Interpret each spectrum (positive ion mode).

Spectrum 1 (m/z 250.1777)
Minor at m/z 67.0551 [C5H7+], 81.0192, 81.0705 [C6H9+], 86.0970 [C5H12N+], 91.9293, 95.0862 [C7H11+], 118.0867 [C5H12NO2+], 118.1231 [C6H16NO+], 132.9054, 133.1013 [C10H13+], 133.1421.
Moderate at m/z 132.1387 [C7H18NO+], 149.0237.
Major at m/z 250.1782 [precursor].
ID: Ion formula C13H25NNaO2+; adduct and structure open. This ion alone may not settle the call. RT 5.3 min.

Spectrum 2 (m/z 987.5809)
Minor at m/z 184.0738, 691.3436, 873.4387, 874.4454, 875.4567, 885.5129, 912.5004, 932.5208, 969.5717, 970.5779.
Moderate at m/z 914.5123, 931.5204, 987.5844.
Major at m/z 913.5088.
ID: Unassigned. RT 5.3 min.

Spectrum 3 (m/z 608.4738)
Minor at m/z 59.0613, 67.0551 [C5H7+], 69.0708 [C5H9+], 81.0708 [C6H9+], 83.0865 [C6H11+], 88.1129, 89.0605, 91.9302, 104.1076, 133.0862, 310.2835, 591.4490 [C32H63O9+ (loss of NH3)].
Major at m/z 309.2794 [C20H37O2+].
ID: C32H66NO9+; most likely C32H62O9 as [M+NH4]+. No structure assigned. Class: Fatty Acyls. RT 5.3 min.
Ranked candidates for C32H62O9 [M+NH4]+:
CCCCCCCCC=CCCCCCCCC(=O)OCCOCCOCCOCCOCCOCCOCCO (in silico): 0.17
something else: 0.83

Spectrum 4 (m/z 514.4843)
Minor at m/z 89.0604.
Moderate at m/z 59.0614, 88.1129, 99.1175 [C7H15+], 101.0604 [C5H9O2+], 111.0448 [C6H7O2+], 147.0655 [C6H11O4+], 297.2425, 311.2590, 497.4596 [C31H61O4+ (loss of NH3)].
Major at m/z 57.0708 [C4H9+], 71.0864 [C5H11+], 85.1019 [C6H13+], 129.0551 [C6H9O3+].
ID: Ion formula C31H64NO4+; adduct and structure open. Class: Fatty Acyls. RT 5.3 min.

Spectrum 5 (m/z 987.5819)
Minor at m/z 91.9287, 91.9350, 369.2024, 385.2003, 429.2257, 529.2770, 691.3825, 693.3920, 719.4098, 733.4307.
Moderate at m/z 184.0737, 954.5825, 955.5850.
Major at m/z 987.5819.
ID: Unknown. RT 5.4 min.

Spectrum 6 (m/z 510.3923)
Minor at m/z 57.0708 [C4H9+], 59.0613, 60.0817 [C3H10N+], 71.0864 [C5H11+], 85.1020 [C6H13+], 125.0003 [C2H6O4P+].
Moderate at m/z 86.0972 [C5H12N+], 184.0738, 510.3938 [precursor].
Major at m/z 104.1076 [C5H14NO+].
ID: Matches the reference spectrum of LPC O-18:0: C26H56NO6P, ion [M+H]+. The spectrum gives chain length, not branching or attachment site. (ether lysophosphatidylcholine). RT 5.5 min.

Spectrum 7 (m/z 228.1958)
Minor at m/z 84.9604, 93.0706 [C7H9+], 119.0859 [C9H11+], 210.1855 [C13H24NO+ (loss of H2O)].
Moderate at m/z 67.0551 [C5H7+], 69.0707 [C5H9+], 81.0707 [C6H9+], 83.0863 [C6H11+], 97.1018 [C7H13+], 133.1015 [C10H13+ (loss of C3H13NO2)], 175.1484 [C13H19+ (loss of 2 H2O + NH3)], 193.1592 [C13H21O+ (loss of H2O + NH3)].
Major at m/z 95.0862 [C7H11+], 109.1017 [C8H13+].
ID: Ion formula C13H26NO2+; adduct and structure open. Class: Fatty Acyls. RT 5.5 min.

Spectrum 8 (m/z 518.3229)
Minor at m/z 81.0707 [C6H9+], 88.1130, 91.9319, 95.0861 [C7H11+], 313.2748 [C19H37O3+], 460.2522, 501.3940.
Moderate at m/z 59.0613, 86.0971 [C5H12N+], 146.9821 [C2H5NaO4P+], 459.2483 [C21H41NaO7P+ (loss of C3H9N)].
Major at m/z 104.1076 [C5H14NO+], 518.3236 [precursor].
ID: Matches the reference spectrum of LPC 16:0: C24H50NO7P, ion [M+Na]+. Branching and the place of the chain on the backbone are not determined. Belongs to lysophosphatidylcholine. RT 5.6 min.

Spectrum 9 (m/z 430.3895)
Minor at m/z 57.0708 [C4H9+], 59.0614, 71.0864 [C5H11+], 81.0707 [C6H9+], 83.0864 [C6H11+], 85.1018 [C6H13+], 95.0865 [C7H11+], 109.1017 [C8H13+], 116.1075 [C6H14NO+].
Moderate at m/z 98.0972 [C6H12N+], 156.1386 [C9H18NO+], 297.2796 [C19H37O2+].
Major at m/z 174.1492 [C9H20NO2+], 430.3903 [precursor].
ID: C25H52NO4+; most likely C25H51NO4 as [M+H]+. No structure assigned. Class: Fatty Acyls. RT 5.6 min.
Ranked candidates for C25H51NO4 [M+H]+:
CCCCCCCCCCCCCCCC(=O)OC(C)CN(CC(C)O)CC(C)O (in silico): 0.19
something else: 0.81

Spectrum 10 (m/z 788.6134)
Minor at m/z 86.0972 [C5H12N+], 91.9306.
Moderate at m/z 57.0708 [C4H9+], 71.0863 [C5H11+], 73.0292 [C3H5O2+], 85.1019 [C6H13+], 87.0448 [C4H7O2+], 88.1128 [C5H14N+], 133.0863, 788.6104.
Major at m/z 59.0613, 89.0604, 102.1284 [C6H16N+], 184.0739.
ID: PC 36:1, C44H86NO8P, [M+H]+; phosphatidylcholine by its class-specific fragments. Only the total of carbons and double bonds is known. RT 5.6 min.

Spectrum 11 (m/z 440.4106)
Minor at m/z 62.0609 [C2H8NO+], 81.0707 [C6H9+], 84.0816 [C5H10N+], 103.0953, 128.1072 [C7H14NO+].
Moderate at m/z 123.1173 [C9H15+], 440.4106 [precursor].
Major at m/z 102.0920 [C5H12NO+].
ID: Level 4: C27H53NO3 | [M+H]+. RT 5.7 min.

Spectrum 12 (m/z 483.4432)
Minor at m/z 88.1126, 99.1174 [C7H15+], 411.8591.
Moderate at m/z 91.9313, 101.0604 [C5H9O2+], 104.1077, 111.0447 [C6H7O2+], 129.0550 [C6H9O3+], 147.0652 [C6H11O4+], 297.2422 [C18H33O3+].
Major at m/z 57.0708 [C4H9+], 59.0613, 71.0863 [C5H11+], 85.1020 [C6H13+].
ID: C30H59O4+; most likely C30H58O4 as [M+H]+. No structure assigned. Class: Fatty Acyls. RT 5.7 min.
Ranked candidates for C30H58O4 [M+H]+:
bis(10-methylundecyl) hexanedioate, CC(C)CCCCCCCCCOC(=O)CCCCC(=O)OCCCCCCCCCC(C)C: 0.24
didodecyl hexanedioate, CCCCCCCCCCCCOC(=O)CCCCC(=O)OCCCCCCCCCCCC: 0.09
bis(2-ethyldecyl) hexanedioate, CCCCCCCCC(CC)COC(=O)CCCCC(=O)OCC(CC)CCCCCCCC: 0.05
bis(2-butyloctyl) hexanedioate, CCCCCCC(CCCC)COC(=O)CCCCC(=O)OCC(CCCC)CCCCCC: 0.04
something else: 0.58

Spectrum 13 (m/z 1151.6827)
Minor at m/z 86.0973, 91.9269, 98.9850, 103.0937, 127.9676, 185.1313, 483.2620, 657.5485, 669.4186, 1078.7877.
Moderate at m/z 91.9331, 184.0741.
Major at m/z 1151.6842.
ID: Unknown. RT 5.8 min.

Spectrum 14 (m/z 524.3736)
Minor at m/z 60.0817 [C3H10N+], 125.0002 [C2H6O4P+], 506.3613 [C26H53NO6P+ (loss of H2O)].
Moderate at m/z 86.0972 [C5H12N+], 524.3716 [precursor].
Major at m/z 104.1076 [C5H14NO+], 184.0738.
ID: Fragments are those of a lysophosphatidylcholine. Mass fits LPC 18:0, C26H54NO7P, as [M+H]+. RT 5.9 min.

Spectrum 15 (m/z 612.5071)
Minor at m/z 91.9280, 91.9337, 177.1122, 596.4825.
Moderate at m/z 57.0708 [C4H9+], 71.0864 [C5H11+], 73.0292 [C3H5O2+], 85.1020 [C6H13+], 88.1128, 102.1282, 133.0866, 595.4798 [C32H67O9+ (loss of NH3)].
Major at m/z 59.0613, 89.0605.
ID: Ion formula C32H70NO9+; adduct and structure open. Class: Organooxygen compounds. RT 6.0 min.

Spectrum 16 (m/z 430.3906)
Minor at m/z 57.0708 [C4H9+], 59.0612, 69.0707 [C5H9+], 71.0863 [C5H11+], 95.0860 [C7H11+], 114.0920 [C6H12NO+], 116.1073 [C6H14NO+], 298.2830, 391.3392.
Moderate at m/z 98.0971 [C6H12N+], 156.1388 [C9H18NO+], 297.2796 [C19H37O2+].
Major at m/z 174.1493 [C9H20NO2+], 430.3902 [precursor].
ID: C25H52NO4+; most likely C25H51NO4 as [M+H]+. No structure assigned. Class: Fatty Acyls. RT 6.2 min.
Ranked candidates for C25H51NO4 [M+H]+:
CCCCCCCCCCCCCCCC(=O)OC(C)CN(CC(C)O)CC(C)O (in silico): 0.19
something else: 0.81

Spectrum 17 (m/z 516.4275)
Minor at m/z 81.0709 [C6H9+], 85.1018 [C6H13+], 88.1128, 91.9301, 95.0862 [C7H11+], 109.1012 [C8H13+], 129.0552 [C6H9O3+], 155.1444 [C10H19O+].
Moderate at m/z 127.1123 [C8H15O+], 327.2523.
Major at m/z 57.0708 [C4H9+], 59.0613, 71.0865 [C5H11+], 355.2839 [C21H39O4+].
ID: C29H58NO6+; most likely C29H54O6 as [M+NH4]+. No structure assigned. Class: Glycerolipids. RT 6.3 min.

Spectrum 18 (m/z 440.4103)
Minor at m/z 57.0709 [C4H9+], 59.0611, 71.0864 [C5H11+], 85.0656 [C5H9O+], 129.0555 [C6H9O3+], 175.0457, 284.2672, 300.2907 [C18H38NO2+], 341.3242.
Moderate at m/z 62.0610 [C2H8NO+], 102.0920 [C5H12NO+], 283.2635 [C18H35O2+].
Major at m/z 340.3214 [C21H42NO2+], 440.4105 [precursor].
ID: C27H54NO3+; most likely C27H53NO3 as [M+H]+. No structure assigned. RT 6.4 min.
Ranked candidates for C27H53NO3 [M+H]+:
CCCCCCCCCCCCCCCC(=O)OCCN1C(C)(C)CC(O)CC1(C)C (in silico): 0.20
something else: 0.80

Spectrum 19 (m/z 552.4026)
Minor at m/z 60.0816 [C3H10N+], 88.1126 [C5H14N+], 91.9306, 125.0002 [C2H6O4P+], 534.3932 [C28H57NO6P+ (loss of H2O)].
Moderate at m/z 59.0613, 86.0972 [C5H12N+].
Major at m/z 104.1076 [C5H14NO+], 184.0737, 552.4041 [precursor].
ID: LPC 20:0, C28H58NO7P, [M+H]+; lysophosphatidylcholine by its class-specific fragments. RT 6.5 min.

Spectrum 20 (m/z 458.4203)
Minor at m/z 81.0705 [C6H9+], 95.0860 [C7H11+], 116.1075 [C6H14NO+], 129.0553 [C6H9O3+], 156.1386 [C9H18NO+], 326.3136.
Moderate at m/z 57.0708 [C4H9+], 59.0612, 71.0863 [C5H11+], 85.1018 [C6H13+], 98.0971 [C6H12N+], 174.1492 [C9H20NO2+].
Major at m/z 325.3103 [C21H41O2+], 458.4209 [precursor].
ID: Ion formula C27H56NO4+; adduct and structure open. Class: Fatty Acyls. RT 6.5 min.
Ranked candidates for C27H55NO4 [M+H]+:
CCCCCCCCCCCCCCCCCC(=O)OC(C)CN(CC(C)O)CC(C)O (in silico): 0.12
something else: 0.88

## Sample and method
Sample origin: Homo sapiens
MS platform: Q-Exactive
Preparation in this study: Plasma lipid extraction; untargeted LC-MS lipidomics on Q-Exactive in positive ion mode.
Clinical group: normal control
Method: positive mode LC-MS, Q-Exactive
Material: plasma
Project: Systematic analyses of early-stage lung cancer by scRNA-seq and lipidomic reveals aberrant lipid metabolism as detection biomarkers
